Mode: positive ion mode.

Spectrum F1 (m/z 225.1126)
119.086 9 C9H11+ (C3H6O4 lost)
133.065 26 C9H9O+ (C3H8O3 lost)
135.044 100 C8H7O2+ (C4H10O2 lost)
137.060 16 C8H9O2+ (C4H8O2 lost)
138.091 7
145.065 9 C10H9O+ (C2H8O3 lost)
151.073 9
155.118 8
161.096 25 C11H13O+ (CH2O2 + H2O lost)
165.090 8
165.102 8
171.080 12 C12H11O+ (3 H2O lost)
179.070 63 C10H11O3+ (C2H6O lost)
179.106 26 C11H15O2+ (CH2O2 lost)
180.101 11
183.113 9
184.097 41
189.091 15 C12H13O2+ (2 H2O lost)
207.065 22
207.100 19
208.096 8
225.111 10 C12H17O4+ (precursor)
Interpretation: Likely formula C12H16O4 ([M+H]+, ion C12H17O4+). (p = 0.95). Retention 2.9 min.

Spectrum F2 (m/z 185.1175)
57.070 6 C4H9+ (C6H8O3 lost)
67.054 11 C5H7+ (C5H10O3 lost)
79.054 14 C6H7+ (C4H10O3 lost)
81.070 38 C6H9+ (C4H8O3 lost)
85.028 3
93.070 19 C7H9+ (C3H8O3 lost)
95.086 6 C7H11+ (C3H6O3 lost)
97.065 3
102.055 5
102.091 5
111.044 4 C6H7O2+ (C4H10O lost)
121.101 100
122.105 7
123.080 4 C8H11O+ (C2H6O2 lost)
123.117 13 C9H15+ (CH2O3 lost)
125.060 11 C7H9O2+ (C3H8O lost)
131.086 4 C10H11+ (3 H2O lost)
139.112 8 C9H15O+ (CH2O2 lost)
149.096 20 C10H13O+ (2 H2O lost)
167.107 67 C10H15O2+ (H2O lost)
168.110 5
185.117 35 C10H17O3+ (precursor)
Interpretation: Likely formula C10H16O3 ([M+H]+, ion C10H17O3+). (p = 0.94). Retention 3.0 min.

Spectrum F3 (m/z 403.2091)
116.071 1
245.151 5 C14H22NaO2+ (C7H10O4 lost)
246.155 1
259.164 1
263.162 23 C14H24NaO3+ (C7H8O3 lost)
264.165 2
312.102 1
348.225 1
357.204 1
385.199 5 C21H30NaO5+ (H2O lost)
386.124 1
386.201 1
403.209 100 C21H32NaO6+ (precursor)
Interpretation: Likely formula C21H32O6 ([M+Na]+, ion C21H32NaO6+). (p = 0.97). Retention 3.0 min.

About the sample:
Sample origin: Alternaria
Mass spectrometer: Q Exactive
Study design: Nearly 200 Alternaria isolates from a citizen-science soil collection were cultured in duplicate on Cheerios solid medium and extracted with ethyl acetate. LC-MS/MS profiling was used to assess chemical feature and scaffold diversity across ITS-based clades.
Sample: material: fungal culture extract; time: 3 weeks; method: C18 reverse phase, positive ESI, Q Exactive; extract: ethyl acetate
Data set: Chemical and Genetic Fungal Diversity
